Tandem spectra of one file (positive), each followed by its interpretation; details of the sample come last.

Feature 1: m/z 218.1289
strong (>30%): 56.0495 [C3H6N+]
medium (5-30%): 70.0652 [C4H8N+] 84.0808 97.0760 [C5H9N2+] 159.0914 [C10H11N2+] 218.1284 [C12H16N3O+ (precursor)]
weak (<5%): 58.0652 [C3H8N+] 85.0288 99.0917 102.0549 117.9457 125.0708 135.9558 187.0862 190.0903
Interpretation: [M+H]+ of C12H15N3O. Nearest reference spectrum Noramidopyrine, CNc1c(C)n(C)n(-c2ccccc2)c1=O; the fit is partial, so an isomer is as likely. Class: Organoheterocyclic compounds / Azoles. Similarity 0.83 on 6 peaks. tR 3.9 min. CE 35.

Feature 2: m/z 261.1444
strong (>30%): 84.0444 [C4H6NO+] 86.0964 [C5H12N+] 132.1018 [C6H14NO2+]
medium (5-30%): 69.0699 130.0498 [C5H8NO3+] 198.1122 [C10H16NO3+]
weak (<5%): 56.0495 [C3H6N+] 102.0549 [C4H8NO2+] 170.1173 [C9H16NO2+] 244.1177 [C11H18NO5+]
Interpretation: Putatively gamma-Glutamylleucine (C11H20N2O5, [M+H]+): CC(C)CC(N=C(O)CCC(N)C(=O)O)C(=O)O Regioisomers cannot be ruled out by MS2. Belongs to Carboxylic acids and derivatives. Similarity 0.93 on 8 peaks. tR 4.6 min. CE 35.

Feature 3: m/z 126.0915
strong (>30%): 69.0336 [C4H5O+] 126.0913 [C7H12NO+ (precursor)]
medium (5-30%): 58.0652 [C3H8N+] 70.0652 [C4H8N+] 98.0601 [C5H8NO+] 98.0964 [C6H12N+]
weak (<5%): 55.0543 56.0496 71.0493 80.0495
Interpretation: The ion is C7H12NO+. May be an in-source fragment. Estimated probability 1.00. tR 4.4 min. CE 35.

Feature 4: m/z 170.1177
strong (>30%): 93.0700 [C7H9+] 115.0543 170.1177 [C9H16NO2+ (precursor)]
medium (5-30%): 60.0445 [C2H6NO+] 67.0543 [C5H7+] 79.0543 [C6H7+] 81.0700 [C6H9+] 91.0544 [C7H7+] 95.0492 [C6H7O+] 95.0856 [C7H11+] 107.0856 [C8H11+] 109.1013 [C8H13+] 110.0965 [C7H12N+] 135.0805 [C9H11O+] 142.0652 152.1071 [C9H14NO+]
weak (<5%): 55.0179 55.0544 105.0447 109.0649
Interpretation: The ion is C9H16NO2+. Estimated probability 1.00. tR 4.3 min. CE 35.

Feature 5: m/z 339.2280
strong (>30%): 170.1175 [C9H16NO2+]
weak (<5%): 93.0699
Interpretation: The ion is C18H31N2O4+. Estimated probability 0.99. tR 4.4 min. CE 35.

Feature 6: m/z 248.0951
strong (>30%): 79.0543 [C6H7+] 83.0492 [C5H7O+] 107.0491 [C7H7O+]
medium (5-30%): 95.0491 [C6H7O+] 97.0106 [C5H5S+] 109.0284 [C6H5O2+] 111.0440 [C6H7O2+] 125.0595 [C7H9O2+] 135.0440 [C8H7O2+] 153.0544 [C8H9O3+] 171.0651 [C8H11O4+] 231.0685 [C10H15O4S+]
weak (<5%): 55.0543 [C4H7+] 81.0335 81.0699 86.0964 87.0998 143.0161 157.0318 161.0639 202.1265 248.0953 [C10H18NO4S+ (precursor)]
Interpretation: The ion is C10H18NO4S+. Estimated probability 0.99. tR 4.0 min. CE 35.

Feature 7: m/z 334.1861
strong (>30%): 154.1225 [C9H16NO+] 166.1227 [C10H16NO+] 262.1436 [C15H20NO3+] 316.1753 [C15H26NO6+] 334.1858 [C15H28NO7+ (precursor)]
medium (5-30%): 95.0857 [C7H11+] 97.0285 [C5H5O2+] 109.0285 [C6H5O2+] 109.1013 [C8H13+] 119.0856 [C9H11+] 137.0962 [C9H13O+] 138.1278 [C9H16N+] 196.1331 [C11H18NO2+] 280.1546 [C15H22NO4+] 298.1648 [C15H24NO5+]
weak (<5%): 67.0545 [C5H7+] 69.0337 81.0337 85.0285 91.0543 93.0700 127.0390 172.1332 178.1226 180.1383 184.1332 192.1381 232.1334 234.1488 250.1436 [C14H20NO3+] 316.1971
Interpretation: Likely formula C15H27NO7 ([M+H]+, ion C15H28NO7+). Estimated probability 0.98. tR 4.4 min. CE 35.
Chance of each structure for C15H27NO7 [M+H]+: 0.11 O=C(O)CC1(CNCC(=O)C(O)C(O)C(O)CO)CCCCC1 (in silico) | 0.89 other

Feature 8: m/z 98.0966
strong (>30%): 98.0964 [C6H12N+ (precursor)]
medium (5-30%): 56.0496 [C3H6N+] 68.0495 [C4H6N+] 69.0574 69.0699 [C5H9+] 70.0652 [C4H8N+] 82.0653 [C5H8N+] 83.0730
weak (<5%): 51.0650 51.9915 56.0120 71.9235
Interpretation: The ion is C6H12N+. Estimated probability 0.93. tR 4.5 min. CE 35.

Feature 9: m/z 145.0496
strong (>30%): 71.0492 [C4H7O+] 71.0604 84.9598 99.0440 [C5H7O2+]
medium (5-30%): 53.0386 [C4H5+] 55.0179 [C3H3O+] 55.0544 [C4H7+] 56.0495 56.9649 57.0336 [C3H5O+] 58.0652 69.0337 [C4H5O+] 72.0445 75.0262 81.0335 [C5H5O+] 83.0128 [C4H3O2+] 85.0284 [C4H5O2+] 93.0366 102.0550 127.0389 [C6H7O3+] 145.0493 [C6H9O4+ (precursor)]
weak (<5%): 57.0447 57.0700 [C4H9+] 68.9014 71.0128 81.0699 85.0648 101.0235 102.9703 129.1090
Interpretation: The ion is C6H9O4+. Estimated probability 1.00. tR 3.7 min. CE 35.

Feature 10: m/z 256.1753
strong (>30%): 89.0597 [C4H9O2+ from *CCOCCO] 133.0858 [C6H13O3+ from *CCOCCOCCO] 239.1487 [C10H23O6+]
medium (5-30%): 112.0505 177.1120 [C8H17O4+ from *CCOCCOCCOCCO]
weak (<5%): 151.0962 [C6H15O4+ from *OCCOCCOCCO] 195.1223
Interpretation: Best structure, with high confidence: pentaethylene glycol, OCCOCCOCCOCCOCCO (C10H22O6, [M+NH4]+). Class: Organooxygen compounds. Estimated probability 0.90. tR 4.7 min. CE 35.
Chance of each structure for C10H22O6 [M+NH4]+: 0.90 pentaethylene glycol, OCCOCCOCCOCCOCCO | 0.10 other

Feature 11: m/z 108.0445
strong (>30%): 80.0496 [C5H6N+] 108.0444 [C6H6NO+ (precursor)]
medium (5-30%): 53.0387 [C4H5+]
weak (<5%): 57.9349
Interpretation: The ion is C6H6NO+. Estimated probability 1.00. tR 4.0 min. CE 35.

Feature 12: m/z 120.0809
strong (>30%): 95.0492 103.0543 [C8H7+] 120.0808 [C8H10N+ (precursor)]
medium (5-30%): 56.0496 [C3H6N+] 57.0529 58.0652 77.0386 [C6H5+] 91.0543 [C7H7+] 92.0576 93.0699 [C7H9+] 102.0913 105.0448
weak (<5%): 55.9292 65.0388 [C5H5+] 74.0603 84.0337 102.0465 118.0653 118.0733
Interpretation: The ion is C8H10N+. May be an in-source fragment. Estimated probability 1.00. tR 3.9 min. CE 35.

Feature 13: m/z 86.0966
strong (>30%): 86.0968 [C5H12N+ (precursor)]
weak (<5%): 55.0043 56.0497 [C3H6N+] 56.9651 57.0576 58.0654 [C3H8N+] 69.0701 [C5H9+] 70.0655 [C4H8N+]
Interpretation: The ion is C5H12N+. Estimated probability 1.00. tR 3.8 min. CE 35.

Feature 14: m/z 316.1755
strong (>30%): 85.0284 [C4H5O2+] 316.1754 [C15H26NO6+ (precursor)]
medium (5-30%): 60.0808 [C3H10N+] 81.0698 [C6H9+] 109.0647 [C7H9O+] 127.0752 [C7H11O2+] 137.0595 [C8H9O2+] 155.0700 [C8H11O3+] 239.0914 [C12H15O5+] 257.1020 [C12H17O6+]
weak (<5%): 67.0543 79.0543 128.0704 144.1017 [C7H14NO2+] 173.0807
Interpretation: Level 3: CAR 8:2;O2 | C15H25NO6 | [M+H]+. tR 4.6 min. CE 35.

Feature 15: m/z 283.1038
strong (>30%): 151.0614 [C6H7N4O+]
weak (<5%): 110.0350 [C4H4N3O+]
Interpretation: Likely formula C11H14N4O5 ([M+H]+, ion C11H15N4O5+). Class: Purine nucleosides. Estimated probability 0.98. tR 3.6 min. CE 35.
Chance of each structure for C11H14N4O5 [M+H]+: 0.14 1-Methylinosine, Cn1cnc2c(ncn2C2OC(CO)C(O)C2O)c1=O | 0.09 6-O-methylinosine, COc1ncnc2c1ncn2C1OC(CO)C(O)C1O | 0.77 other

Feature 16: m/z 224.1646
strong (>30%): 84.0808 [C5H10N+] 85.0886 91.0542 [C7H7+]
medium (5-30%): 72.0808 [C4H10N+] 132.1018 [C6H14NO2+] 151.1227 224.1644 [C13H22NO2+ (precursor)]
weak (<5%): 57.0573 58.0652
Interpretation: The ion is C13H22NO2+. Class: Benzene and substituted derivatives. Estimated probability 0.97. tR 3.9 min. CE 35.
Chance of each structure for C13H22NO2 [M]+: 0.26 benzyl-[2-(2-hydroxyethoxy)ethyl]-dimethylazanium, C[N+](C)(CCOCCO)Cc1ccccc1 | 0.74 other

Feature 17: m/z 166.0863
strong (>30%): 120.0811 [C8H10N+ phenylalanine immonium]
medium (5-30%): 103.0546 [C8H7+] 148.1125
weak (<5%): 56.9651 79.0546 [C6H7+ from *c1ccccc1] 91.0546 [C7H7+ benzyl/tropylium] 93.0702 [C7H9+ from *Cc1ccccc1] 95.0495 [C6H7O+] 133.0890
Interpretation: Level 2: Phenylalanine | C9H11NO2 | [M+H]+ | NC(Cc1ccccc1)C(=O)O. Class: Organic acids and derivatives > Carboxylic acids and derivatives. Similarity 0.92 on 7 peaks. tR 3.9 min. CE 35.

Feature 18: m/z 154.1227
strong (>30%): 55.0179 [C3H3O+] 67.0543 [C5H7+] 73.0761 95.0856 [C7H11+] 113.0190
medium (5-30%): 55.0543 [C4H7+] 56.0213 59.9303 60.9382 68.0577 77.9409 78.9487 81.0699 [C6H9+] 83.0856 [C6H11+] 84.0809 [C5H10N+] 91.0543 [C7H7+] 92.0577 93.0700 [C7H9+] 94.0733 95.9515 96.0890 96.9591 97.0077 99.0033 106.9436 108.9593 109.1012 [C8H13+] 110.1045 111.0232 119.0856 [C9H11+] 120.0890 137.0962 [C9H13O+] 137.1156 138.0995 140.9492 141.0138
Interpretation: The ion is C9H16NO+. Estimated probability 1.00. tR 4.3 min. CE 35.
Chance of each structure for C9H17NO2 [M+H-H2O]+: 0.17 gabapentin, NCC1(CC(=O)O)CCCCC1 | 0.83 other

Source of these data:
Mass spectrometer: Thermo Orbitrap ID-X tribrid
Study design: Plasma metabolomics of adult COVID-19 patients to find metabolite changes linked to disease severity (non-severe outpatients versus severe hospitalized patients).
Run type: pooled QC
Run details: material: Blood (plasma); chromatography: Reversed phase; Thermo Accucore C18 (100 2.1mm, 2.6um)
Title: Metabolomics of COVID patients
